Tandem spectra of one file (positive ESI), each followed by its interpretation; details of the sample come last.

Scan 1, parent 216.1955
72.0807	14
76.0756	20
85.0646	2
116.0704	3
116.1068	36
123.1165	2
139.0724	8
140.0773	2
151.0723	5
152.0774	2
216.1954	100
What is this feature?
C12H26NO2+; most likely C12H25NO2 as [M+H]+. No structure assigned. Estimated probability 0.94. It comes off at 29 s.
Possible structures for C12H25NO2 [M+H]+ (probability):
- 1-(2-hydroxypropyl)-2,2,6,6-tetramethylpiperidin-4-ol, CC(O)CN1C(C)(C)CC(O)CC1(C)C 0.30
- 1-(3-hydroxypropyl)-2,2,6,6-tetramethylpiperidin-4-ol, CC1(C)CC(O)CC(C)(C)N1CCCO (in silico) 0.08
- 1-(2-methoxyethyl)-2,2,6,6-tetramethylpiperidin-4-ol, COCCN1C(C)(C)CC(O)CC1(C)C 0.04
- none of these 0.58
Fragment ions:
- m/z 72.0807 C4H10N+
- m/z 76.0756 C3H10NO+
- m/z 85.0646 C5H9O+
- m/z 116.0704 C5H10NO2+
- m/z 116.1068 C6H14NO+
- m/z 123.1165 C9H15+ (loss of C3H11NO2)
- m/z 216.1954 precursor

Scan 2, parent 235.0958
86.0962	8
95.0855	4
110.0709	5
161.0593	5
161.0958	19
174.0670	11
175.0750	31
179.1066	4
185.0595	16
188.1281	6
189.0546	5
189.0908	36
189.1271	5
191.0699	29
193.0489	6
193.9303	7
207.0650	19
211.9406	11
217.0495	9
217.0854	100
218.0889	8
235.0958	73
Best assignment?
C13H15O4+; most likely C13H14O4 as [M+H]+. No structure assigned. Estimated probability 0.82. It comes off at 22 s.
Fragment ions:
- m/z 95.0855 C7H11+
- m/z 161.0593 C10H9O2+ (loss of C3H6O2)
- m/z 161.0958 C11H13O+ (loss of C2H2O3)
- m/z 174.0670 C11H10O2+•
- m/z 175.0750 C11H11O2+ (loss of C2H4O2)
- m/z 179.1066 C11H15O2+ (loss of C2O2)
- m/z 185.0595 C12H9O2+ (loss of CH6O2)
- m/z 189.0546 C11H9O3+ (loss of C2H6O)
- m/z 189.0908 C12H13O2+ (loss of CH2O2)
- m/z 191.0699 C11H11O3+ (loss of C2H4O)
- m/z 193.0489 C10H9O4+ (loss of C3H6)
- m/z 207.0650 C11H11O4+ (loss of C2H4)
- m/z 217.0854 C13H13O3+ (loss of H2O)
- m/z 235.0958 precursor

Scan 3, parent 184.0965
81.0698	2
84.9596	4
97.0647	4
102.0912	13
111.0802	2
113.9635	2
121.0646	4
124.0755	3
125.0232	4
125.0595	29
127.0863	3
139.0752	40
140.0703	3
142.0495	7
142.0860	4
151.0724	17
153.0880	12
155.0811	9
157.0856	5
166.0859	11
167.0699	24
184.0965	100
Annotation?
The ion is C9H14NO3+. May be an in-source fragment. Estimated probability 0.91. It comes off at 34 s.
Fragment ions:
- m/z 81.0698 C6H9+
- m/z 97.0647 C6H9O+ (loss of C3H5NO2)
- m/z 102.0912 C5H12NO+ (loss of C4H2O2)
- m/z 111.0802 C7H11O+ (loss of C2H3NO2)
- m/z 121.0646 C8H9O+ (loss of CH5NO2)
- m/z 124.0755 C7H10NO+ (loss of C2H4O2)
- m/z 125.0232 C6H5O3+ (loss of C3H9N)
- m/z 125.0595 C7H9O2+ (loss of C2H5NO)
- m/z 139.0752 C8H11O2+ (loss of CH3NO)
- m/z 140.0703 C7H10NO2+ (loss of C2H4O)
- m/z 142.0495 C6H8NO3+ (loss of C3H6)
- m/z 142.0860 C7H12NO2+ (loss of C2H2O)
- m/z 157.0856 C8H13O3+ (loss of HCN)
- m/z 166.0859 C9H12NO2+ (loss of H2O)
- m/z 167.0699 C9H11O3+ (loss of NH3)
- m/z 184.0965 precursor

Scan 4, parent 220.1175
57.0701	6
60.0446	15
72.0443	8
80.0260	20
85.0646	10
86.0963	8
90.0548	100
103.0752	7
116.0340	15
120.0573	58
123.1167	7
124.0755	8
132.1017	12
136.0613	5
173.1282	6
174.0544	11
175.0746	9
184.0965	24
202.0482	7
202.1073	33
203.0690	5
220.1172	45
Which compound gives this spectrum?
C9H17NO5, [M+H]+: pantothenic acid or an isomer (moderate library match). CC(C)(CO)C(O)C(=O)NCCC(=O)O. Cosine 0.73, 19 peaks. It comes off at 38 s.
Fragment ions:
- m/z 57.0701 C4H9+
- m/z 72.0443 C3H6NO+
- m/z 85.0646 C5H9O+
- m/z 86.0963 C5H12N+
- m/z 90.0548 C3H8NO2+
- m/z 103.0752 C5H11O2+
- m/z 116.0340 C4H6NO3+
- m/z 124.0755 C7H10NO+ (loss of C2H8O4)
- m/z 184.0965 C9H14NO3+ (loss of 2 H2O)
- m/z 202.1073 C9H16NO4+ (loss of H2O)
- m/z 220.1172 precursor

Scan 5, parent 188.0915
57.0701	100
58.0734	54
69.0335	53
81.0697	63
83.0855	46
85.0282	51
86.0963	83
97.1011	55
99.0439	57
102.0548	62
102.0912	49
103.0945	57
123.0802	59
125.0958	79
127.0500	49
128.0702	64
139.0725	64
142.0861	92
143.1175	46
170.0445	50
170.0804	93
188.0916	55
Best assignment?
C8H14NO4+; most likely C8H13NO4 as [M+H]+. No structure assigned. Estimated probability 0.72. It comes off at 33 s.
Fragment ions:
- m/z 57.0701 C4H9+
- m/z 69.0335 C4H5O+
- m/z 81.0697 C6H9+
- m/z 83.0855 C6H11+
- m/z 85.0282 C4H5O2+
- m/z 86.0963 C5H12N+
- m/z 97.1011 C7H13+ (loss of CHNO4)
- m/z 99.0439 C5H7O2+ (loss of C3H7NO2)
- m/z 102.0548 C4H8NO2+ (loss of C4H6O2)
- m/z 102.0912 C5H12NO+ (loss of C3H2O3)
- m/z 128.0702 C6H10NO2+ (loss of C2H4O2)
- m/z 142.0861 C7H12NO2+ (loss of CH2O2)
- m/z 170.0804 C8H12NO3+ (loss of H2O)
- m/z 188.0916 precursor

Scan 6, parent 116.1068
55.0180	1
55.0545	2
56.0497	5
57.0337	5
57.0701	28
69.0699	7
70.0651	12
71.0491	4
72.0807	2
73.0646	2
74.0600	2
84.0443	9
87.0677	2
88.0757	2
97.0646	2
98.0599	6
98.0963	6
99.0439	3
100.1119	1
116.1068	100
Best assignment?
The ion is C6H14NO+. Estimated probability 1.00. It comes off at 37 s.
Fragment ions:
- m/z 55.0180 C3H3O+ (loss of C3H11N)
- m/z 55.0545 C4H7+ (loss of C2H7NO)
- m/z 56.0497 C3H6N+ (loss of C3H8O)
- m/z 57.0337 C3H5O+ (loss of C3H9N)
- m/z 57.0701 C4H9+ (loss of C2H5NO)
- m/z 69.0699 C5H9+ (loss of CH5NO)
- m/z 70.0651 C4H8N+ (loss of C2H6O)
- m/z 71.0491 C4H7O+ (loss of C2H7N)
- m/z 72.0807 C4H10N+ (loss of C2H4O)
- m/z 73.0646 C4H9O+ (loss of C2H5N)
- m/z 74.0600 C3H8NO+ (loss of C3H6)
- m/z 88.0757 C4H10NO+ (loss of C2H4)
- m/z 98.0963 C6H12N+ (loss of H2O)
- m/z 116.1068 precursor

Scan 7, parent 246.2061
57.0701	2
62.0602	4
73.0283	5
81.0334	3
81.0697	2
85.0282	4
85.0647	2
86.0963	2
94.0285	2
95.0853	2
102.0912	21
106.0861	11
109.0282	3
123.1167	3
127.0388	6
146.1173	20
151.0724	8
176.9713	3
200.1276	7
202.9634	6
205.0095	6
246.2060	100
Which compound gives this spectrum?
The ion is C13H28NO3+. Estimated probability 0.93. It comes off at 29 s.
Fragment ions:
- m/z 57.0701 C4H9+
- m/z 62.0602 C2H8NO+
- m/z 73.0283 C3H5O2+
- m/z 81.0334 C5H5O+
- m/z 81.0697 C6H9+
- m/z 85.0282 C4H5O2+
- m/z 85.0647 C5H9O+
- m/z 86.0963 C5H12N+
- m/z 95.0853 C7H11+
- m/z 102.0912 C5H12NO+
- m/z 106.0861 C4H12NO2+
- m/z 123.1167 C9H15+
- m/z 146.1173 C7H16NO2+
- m/z 246.2060 precursor

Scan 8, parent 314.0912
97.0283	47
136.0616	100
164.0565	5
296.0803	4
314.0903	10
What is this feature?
Level 2: 5'-Deoxy-5'-(methylsulfinyl)adenosine | C11H15N5O4S | [M+H]+ | c12ncn(C3OC(CS(C)=O)C(O)C3O)c1ncnc2N. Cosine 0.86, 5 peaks. It comes off at 23 s.
Fragment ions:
- m/z 97.0283 C5H5O2+
- m/z 136.0616 C5H6N5+ protonated adenine
- m/z 164.0565 C6H6N5O+
- m/z 314.0903 precursor

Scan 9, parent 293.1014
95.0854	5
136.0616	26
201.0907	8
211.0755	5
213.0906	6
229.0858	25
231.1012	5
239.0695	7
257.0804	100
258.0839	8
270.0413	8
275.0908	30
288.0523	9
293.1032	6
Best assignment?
C15H16O6, [M+H]+: Altenuene or an isomer (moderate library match). COc1cc(O)c2c(c1)C1=CC(O)C(O)CC1(C)OC2=O. It comes off at 38 s.
Fragment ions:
- m/z 201.0907 C13H13O2+ (loss of C2H4O4)
- m/z 211.0755 C14H11O2+ (loss of CH6O4)
- m/z 213.0906 C14H13O2+ (loss of CH4O4)
- m/z 229.0858 C14H13O3+ (loss of CH2O2 + H2O)
- m/z 231.1012 C14H15O3+ (loss of CH2O3)
- m/z 239.0695 C15H11O3+ (loss of 3 H2O)
- m/z 257.0804 C15H13O4+ (loss of 2 H2O)
- m/z 275.0908 C15H15O5+ (loss of H2O)
- m/z 293.1032 precursor

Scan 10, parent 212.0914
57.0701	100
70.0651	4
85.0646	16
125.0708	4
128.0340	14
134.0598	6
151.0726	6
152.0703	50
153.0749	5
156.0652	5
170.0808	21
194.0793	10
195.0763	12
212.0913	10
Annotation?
The ion is C10H14NO4+. Estimated probability 0.99. It comes off at 27 s.
Fragment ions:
- m/z 57.0701 C4H9+
- m/z 70.0651 C4H8N+
- m/z 85.0646 C5H9O+
- m/z 128.0340 C5H6NO3+ (loss of C5H8O)
- m/z 134.0598 C8H8NO+ (loss of C2H6O3)
- m/z 152.0703 C8H10NO2+ (loss of C2H4O2)
- m/z 156.0652 C7H10NO3+ (loss of C3H4O)
- m/z 170.0808 C8H12NO3+ (loss of C2H2O)
- m/z 212.0913 precursor

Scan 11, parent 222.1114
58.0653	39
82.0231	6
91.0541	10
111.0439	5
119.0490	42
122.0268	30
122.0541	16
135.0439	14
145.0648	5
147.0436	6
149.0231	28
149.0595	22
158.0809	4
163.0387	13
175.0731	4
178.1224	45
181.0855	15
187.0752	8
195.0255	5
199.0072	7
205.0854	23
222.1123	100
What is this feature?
The ion is C12H16NO3+. Estimated probability 1.00. It comes off at 23 s.
Fragment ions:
- m/z 91.0541 C7H7+
- m/z 111.0439 C6H7O2+
- m/z 119.0490 C8H7O+
- m/z 135.0439 C8H7O2+ (loss of C4H9NO)
- m/z 145.0648 C10H9O+ (loss of C2H7NO2)
- m/z 147.0436 C9H7O2+ (loss of C3H9NO)
- m/z 149.0231 C8H5O3+ (loss of C4H11N)
- m/z 149.0595 C9H9O2+ (loss of C3H7NO)
- m/z 158.0809 C7H12NO3+ (loss of C5H4)
- m/z 163.0387 C9H7O3+ (loss of C3H9N)
- m/z 178.1224 C11H16NO+ (loss of CO2)
- m/z 181.0855 C10H13O3+ (loss of C2H3N)
- m/z 187.0752 C12H11O2+ (loss of H2O + NH3)
- m/z 205.0854 C12H13O3+ (loss of NH3)
- m/z 222.1123 precursor

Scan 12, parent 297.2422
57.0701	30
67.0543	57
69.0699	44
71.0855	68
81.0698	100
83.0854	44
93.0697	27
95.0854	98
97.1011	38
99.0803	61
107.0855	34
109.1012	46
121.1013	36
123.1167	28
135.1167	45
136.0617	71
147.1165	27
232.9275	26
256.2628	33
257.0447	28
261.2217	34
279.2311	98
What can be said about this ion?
Tentative: FA 18:2;O (C18H32O3, [M+H]+). It comes off at 35 s.
Fragment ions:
- m/z 57.0701 C4H9+
- m/z 67.0543 C5H7+
- m/z 69.0699 C5H9+
- m/z 71.0855 C5H11+
- m/z 81.0698 C6H9+
- m/z 83.0854 C6H11+
- m/z 93.0697 C7H9+
- m/z 95.0854 C7H11+
- m/z 97.1011 C7H13+
- m/z 99.0803 C6H11O+
- m/z 107.0855 C8H11+
- m/z 109.1012 C8H13+
- m/z 123.1167 C9H15+
- m/z 135.1167 C10H15+
- m/z 147.1165 C11H15+
- m/z 261.2217 C18H29O+ (loss of 2 H2O)
- m/z 279.2311 C18H31O2+ (loss of H2O)

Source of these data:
Organism or sample type: Alternaria
Instrument: Q Exactive
This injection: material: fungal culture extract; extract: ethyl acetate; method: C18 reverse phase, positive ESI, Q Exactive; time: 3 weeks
Data set: Chemical and Genetic Fungal Diversity
Tags: LCMS, ALTERNARIA
Accession: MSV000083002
